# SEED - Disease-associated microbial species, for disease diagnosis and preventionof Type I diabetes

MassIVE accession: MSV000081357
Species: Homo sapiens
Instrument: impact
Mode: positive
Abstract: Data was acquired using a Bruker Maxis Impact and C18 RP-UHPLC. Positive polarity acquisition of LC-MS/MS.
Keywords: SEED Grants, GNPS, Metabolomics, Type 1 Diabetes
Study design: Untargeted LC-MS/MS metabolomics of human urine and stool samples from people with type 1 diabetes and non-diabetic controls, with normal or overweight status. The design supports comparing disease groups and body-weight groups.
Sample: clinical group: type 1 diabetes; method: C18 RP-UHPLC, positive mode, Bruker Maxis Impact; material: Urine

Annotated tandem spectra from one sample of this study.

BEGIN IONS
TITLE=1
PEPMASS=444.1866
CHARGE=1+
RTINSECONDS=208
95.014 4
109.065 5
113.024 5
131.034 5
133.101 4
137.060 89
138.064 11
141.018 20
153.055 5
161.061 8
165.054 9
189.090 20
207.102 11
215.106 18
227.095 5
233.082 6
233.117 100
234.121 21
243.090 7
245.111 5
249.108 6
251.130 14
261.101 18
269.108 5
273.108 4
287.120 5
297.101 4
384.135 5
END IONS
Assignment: Likely formula C20H26O10 ([M+NH4]+, ion C20H30NO10+). Likely class: Organooxygen compounds.
Structure candidates for C20H26O10 [M+NH4]+, most likely first: 13% delta-CEHC glucuronide, Cc1cc(OC2OC(C(=O)O)C(O)C(O)C2O)cc2c1OC(C)(CCC(=O)O)CC2 | 87% not listed
Peaks: 109.065 = C7H9O+ | 113.024 = C5H5O3+ | 131.034 = C5H7O4+ | 137.060 = C8H9O2+ | 141.018 = C6H5O4+ | 153.055 = C8H9O3+ | 161.061 = C10H9O2+ | 165.054 = C9H9O3+ | 189.090 = C12H13O2+ | 207.102 = C12H15O3+ | 215.106 = C14H15O2+ | 233.082 = C13H13O4+ | 233.117 = C14H17O3+ | 251.130 = C14H19O4+

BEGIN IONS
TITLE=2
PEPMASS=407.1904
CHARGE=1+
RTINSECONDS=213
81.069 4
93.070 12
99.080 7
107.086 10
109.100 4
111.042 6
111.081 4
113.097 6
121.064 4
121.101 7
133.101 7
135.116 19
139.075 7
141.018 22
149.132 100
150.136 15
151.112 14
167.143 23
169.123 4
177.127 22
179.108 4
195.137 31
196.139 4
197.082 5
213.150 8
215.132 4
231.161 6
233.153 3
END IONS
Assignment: Likely formula C18H30O10 ([M+H]+, ion C18H31O10+).
Peaks: 93.070 = C7H9+ | 99.080 = C6H11O+ | 107.086 = C8H11+ | 109.100 = C8H13+ | 113.097 = C7H13O+ | 121.064 = C8H9O+ | 121.101 = C9H13+ | 133.101 = C10H13+ | 135.116 = C10H15+ | 139.075 = C8H11O2+ | 141.018 = C6H5O4+ | 149.132 = C11H17+ | 151.112 = C10H15O+ | 167.143 = C11H19O+ | 169.123 = C10H17O2+ | 177.127 = C12H17O+ | 195.137 = C12H19O2+ | 197.082 = C10H13O4+ | 213.150 = C12H21O3+ | 231.161 = C12H23O4+

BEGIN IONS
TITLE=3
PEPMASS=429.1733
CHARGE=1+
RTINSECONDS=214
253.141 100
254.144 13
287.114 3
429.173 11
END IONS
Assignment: Composition C18H30NaO10+; not identified further.
Peaks: 253.141 = C12H22NaO4+ | 429.173 = precursor

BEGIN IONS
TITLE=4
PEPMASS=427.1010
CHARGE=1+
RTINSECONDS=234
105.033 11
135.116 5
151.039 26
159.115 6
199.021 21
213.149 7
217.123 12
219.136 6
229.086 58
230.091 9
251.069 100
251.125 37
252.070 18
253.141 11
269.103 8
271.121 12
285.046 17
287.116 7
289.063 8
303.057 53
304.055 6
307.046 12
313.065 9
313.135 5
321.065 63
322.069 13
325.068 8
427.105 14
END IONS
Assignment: Likely formula C20H20O9 ([M+Na]+, ion C20H20NaO9+).
Structure candidates for C20H20O9 [M+Na]+, most likely first: 15% COc1ccc(C(=O)c2ccccc2)c(OC2OC(C(=O)O)C(O)C(O)C2O)c1 (in silico) | 85% not listed
Peaks: 151.039 = C8H7O3+ | 199.021 = C6H8NaO6+ | 217.123 = C14H17O2+ | 229.086 = C14H13O3+ | 251.069 = C14H12NaO3+ | 269.103 = C13H17O6+ | 307.046 = C14H11O8+ | 325.068 = C16H14NaO6+ | 427.105 = precursor

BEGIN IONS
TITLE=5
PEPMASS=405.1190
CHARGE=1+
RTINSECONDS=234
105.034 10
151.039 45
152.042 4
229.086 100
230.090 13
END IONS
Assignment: Likely formula C20H20O9 ([M+H]+, ion C20H21O9+).
Structure candidates for C20H20O9 [M+H]+, most likely first: 20% COc1ccc(C(=O)c2ccccc2)c(OC2OC(C(=O)O)C(O)C(O)C2O)c1 (in silico) | 80% not listed
Peaks: 105.034 = C7H5O+ | 151.039 = C8H7O3+ | 229.086 = C14H13O3+

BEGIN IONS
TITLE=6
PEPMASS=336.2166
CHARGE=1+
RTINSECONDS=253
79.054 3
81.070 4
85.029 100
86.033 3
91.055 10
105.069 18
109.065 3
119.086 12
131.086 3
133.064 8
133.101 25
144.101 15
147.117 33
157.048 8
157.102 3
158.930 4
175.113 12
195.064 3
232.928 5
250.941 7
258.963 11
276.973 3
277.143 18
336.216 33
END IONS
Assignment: Composition C19H30NO4+; not identified further. Likely class: Fatty Acyls.
Peaks: 81.070 = C6H9+ | 85.029 = C4H5O2+ | 91.055 = C7H7+ | 105.069 = C8H9+ | 119.086 = C9H11+ | 133.064 = C9H9O+ | 133.101 = C10H13+ | 147.117 = C11H15+ | 175.113 = C12H15O+ | 277.143 = C16H21O4+ | 336.216 = precursor

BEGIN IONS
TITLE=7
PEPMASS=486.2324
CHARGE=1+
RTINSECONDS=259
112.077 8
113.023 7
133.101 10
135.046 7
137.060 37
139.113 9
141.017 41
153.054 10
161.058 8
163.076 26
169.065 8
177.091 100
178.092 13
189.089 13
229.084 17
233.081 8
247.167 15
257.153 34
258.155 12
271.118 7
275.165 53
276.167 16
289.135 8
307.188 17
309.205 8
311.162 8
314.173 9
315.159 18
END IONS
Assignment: Likely formula C23H32O10 ([M+NH4]+, ion C23H36NO10+).
Peaks: 113.023 = C5H5O3+ | 133.101 = C10H13+ | 137.060 = C8H9O2+ | 139.113 = C9H15O+ | 141.017 = C6H5O4+ | 153.054 = C8H9O3+ | 163.076 = C10H11O2+ | 169.065 = C12H9O+ | 177.091 = C11H13O2+ | 233.081 = C13H13O4+ | 257.153 = C17H21O2+ | 271.118 = C13H19O6+ | 275.165 = C17H23O3+ | 307.188 = C18H27O4+ | 309.205 = C18H29O4+ | 311.162 = C20H23O3+

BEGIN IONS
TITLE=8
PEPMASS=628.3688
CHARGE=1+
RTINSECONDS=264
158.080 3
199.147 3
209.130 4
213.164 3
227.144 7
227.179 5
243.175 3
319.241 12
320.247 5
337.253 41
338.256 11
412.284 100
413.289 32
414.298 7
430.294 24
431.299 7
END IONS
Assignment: Likely formula C32H53NO11 ([M+H]+, ion C32H54NO11+). Likely class: Steroids and steroid derivatives.
Structure candidates for C32H53NO11 [M+H]+, most likely first: 18% CC(CCC(=O)NCC(=O)O)C1CCC2C3C(O)CC4CC(OC5OC(CO)C(O)C(O)C5O)CCC4(C)C3CC(O)C12C (in silico) | 82% not listed
Peaks: 227.144 = C16H19O+ | 227.179 = C17H23+ | 319.241 = C24H31+ | 337.253 = C24H33O+ | 430.294 = C26H40NO4+

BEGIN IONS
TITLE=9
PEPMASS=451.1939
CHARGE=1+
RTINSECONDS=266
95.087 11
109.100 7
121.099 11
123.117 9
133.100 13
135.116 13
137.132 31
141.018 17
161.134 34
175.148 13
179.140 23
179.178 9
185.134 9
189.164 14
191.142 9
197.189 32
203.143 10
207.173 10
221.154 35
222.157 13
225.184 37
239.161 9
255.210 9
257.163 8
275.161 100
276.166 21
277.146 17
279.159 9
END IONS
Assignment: Likely formula C21H32O9 ([M+Na]+, ion C21H32NaO9+).
Peaks: 123.117 = C9H15+ | 133.100 = C10H13+ | 135.116 = C10H15+ | 137.132 = C10H17+ | 141.018 = C6H5O4+ | 175.148 = C13H19+ | 179.140 = C10H20NaO+ | 189.164 = C14H21+ | 197.189 = C13H25O+ | 203.143 = C14H19O+ | 221.154 = C14H21O2+ | 239.161 = C12H24NaO3+ | 275.161 = C15H24NaO3+

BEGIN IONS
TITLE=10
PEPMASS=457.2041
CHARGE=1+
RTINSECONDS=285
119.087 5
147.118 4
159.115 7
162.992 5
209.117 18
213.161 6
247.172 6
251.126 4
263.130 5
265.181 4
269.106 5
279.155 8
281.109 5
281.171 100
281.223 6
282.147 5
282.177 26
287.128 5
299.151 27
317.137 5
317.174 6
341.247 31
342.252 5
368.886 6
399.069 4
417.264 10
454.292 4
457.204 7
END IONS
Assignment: Likely formula C20H34O10 ([M+Na]+, ion C20H34NaO10+). Likely class: Fatty Acyls. This ion alone may not settle the call.
Peaks: 119.087 = C9H11+ | 147.118 = C11H15+ | 209.117 = C12H17O3+ | 251.126 = C12H20NaO4+ | 265.181 = C16H25O3+ | 279.155 = C14H24NaO4+ | 281.171 = C14H26NaO4+ | 287.128 = C17H19O4+ | 299.151 = C15H23O6+ | 317.137 = C18H21O5+ | 457.204 = precursor
